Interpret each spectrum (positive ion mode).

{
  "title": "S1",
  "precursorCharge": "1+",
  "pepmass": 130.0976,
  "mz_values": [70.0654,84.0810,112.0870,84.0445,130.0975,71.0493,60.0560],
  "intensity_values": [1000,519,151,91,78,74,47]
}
Composition C5H12N3O+; not identified further. RT = 92 s.
Peak assignments: m/z 130.0975 precursor; m/z 112.0870 C5H10N3+; m/z 84.0445 C4H6NO+; m/z 71.0493 C4H7O+; m/z 70.0654 C4H8N+

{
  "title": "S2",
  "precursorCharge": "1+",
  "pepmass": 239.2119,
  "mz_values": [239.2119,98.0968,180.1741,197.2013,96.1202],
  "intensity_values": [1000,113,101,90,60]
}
Likely formula C14H26N2O ([M+H]+, ion C14H27N2O+). RT = 363 s.
Peak assignments: m/z 239.2119 precursor; m/z 197.2013 C12H25N2+; m/z 180.1741 C12H22N+; m/z 98.0968 C6H12N+

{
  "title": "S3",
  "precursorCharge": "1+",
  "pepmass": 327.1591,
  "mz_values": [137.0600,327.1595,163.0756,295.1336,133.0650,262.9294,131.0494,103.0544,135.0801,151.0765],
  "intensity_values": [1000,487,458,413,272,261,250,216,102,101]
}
Composition C20H23O4+; not identified further. RT = 896 s.
Peak assignments: m/z 327.1595 precursor; m/z 295.1336 C19H19O3+; m/z 163.0756 C10H11O2+; m/z 151.0765 C9H11O2+; m/z 137.0600 C8H9O2+; m/z 135.0801 C9H11O+; m/z 133.0650 C9H9O+; m/z 131.0494 C9H7O+; m/z 103.0544 C8H7+

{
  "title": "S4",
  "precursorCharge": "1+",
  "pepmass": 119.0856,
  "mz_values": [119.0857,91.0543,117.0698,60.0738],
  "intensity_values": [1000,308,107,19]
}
Composition C9H11+; not identified further. RT = 1046 s.
Peak assignments: m/z 119.0857 precursor; m/z 91.0543 C7H7+

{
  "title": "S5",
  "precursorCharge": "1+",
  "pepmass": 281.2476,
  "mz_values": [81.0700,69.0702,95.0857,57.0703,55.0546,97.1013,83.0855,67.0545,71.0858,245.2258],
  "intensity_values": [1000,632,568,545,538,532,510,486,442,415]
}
Composition C18H33O2+; not identified further. Class: Fatty Acyls. RT = 1072 s.
Peak assignments: m/z 245.2258 C18H29+; m/z 97.1013 C7H13+; m/z 95.0857 C7H11+; m/z 83.0855 C6H11+; m/z 81.0700 C6H9+; m/z 71.0858 C5H11+; m/z 69.0702 C5H9+; m/z 67.0545 C5H7+; m/z 57.0703 C4H9+; m/z 55.0546 C4H7+
Candidates for C18H34O3 [M+H-H2O]+, with the chance of each: 30% 10-Oxooctadecanoic acid, CCCCCCCCC(=O)CCCCCCCCC(=O)O; 3% FA 18:1+1O, CCCCCCCCC1OC1CCCCCCCC(=O)O; 67% none of these

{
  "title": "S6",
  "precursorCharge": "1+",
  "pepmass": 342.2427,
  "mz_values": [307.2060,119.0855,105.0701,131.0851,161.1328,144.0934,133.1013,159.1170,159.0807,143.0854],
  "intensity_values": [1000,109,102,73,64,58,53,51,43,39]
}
Likely formula C22H28O2 ([M+NH4]+, ion C22H32NO2+). RT = 1099 s.
Peak assignments: m/z 307.2060 C22H27O+; m/z 161.1328 C12H17+; m/z 159.1170 C12H15+; m/z 159.0807 C11H11O+; m/z 133.1013 C10H13+; m/z 131.0851 C10H11+; m/z 119.0855 C9H11+; m/z 105.0701 C8H9+

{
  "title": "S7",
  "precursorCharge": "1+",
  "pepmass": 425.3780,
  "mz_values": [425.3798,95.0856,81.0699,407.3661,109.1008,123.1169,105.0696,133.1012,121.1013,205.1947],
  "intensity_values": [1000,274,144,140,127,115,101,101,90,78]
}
Composition C30H49O+; not identified further. Class: Prenol lipids. RT = 1291 s.
Peak assignments: m/z 425.3798 precursor; m/z 205.1947 C15H25+; m/z 133.1012 C10H13+; m/z 123.1169 C9H15+; m/z 121.1013 C9H13+; m/z 109.1008 C8H13+; m/z 105.0696 C8H9+; m/z 95.0856 C7H11+; m/z 81.0699 C6H9+
Candidates, with the chance of each: 6% Olean-12-en-3-one, CC1(C)CCC2(C)CCC3(C)C(=CCC4C5(C)CCC(=O)C(C)(C)C5CCC43C)C2C1 as [M+H]+; 5% Betulin, C=C(C)C1CCC2(CO)CCC3(C)C(CCC4C5(C)CCC(O)C(C)(C)C5CCC43C)C12 as [M+H-H2O]+; 3% CC(C)C1CCC2C1(C)CCC1(C)C3CCC4C(C)(C)C(=O)CCC4(C)C3=CCC21C as [M+H]+; 86% none of these

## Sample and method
Species: Camellia sinensis
MS platform: Thermo Q-Exactive Focus
Study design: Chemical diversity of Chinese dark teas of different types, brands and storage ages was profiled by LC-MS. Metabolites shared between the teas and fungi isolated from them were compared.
Time: 5 years storage
Material: dark tea leaves
Factory: Hubei Yangloudong Tea Industry Co. Ltd
Treatment: Qingzhuan brick tea
Study: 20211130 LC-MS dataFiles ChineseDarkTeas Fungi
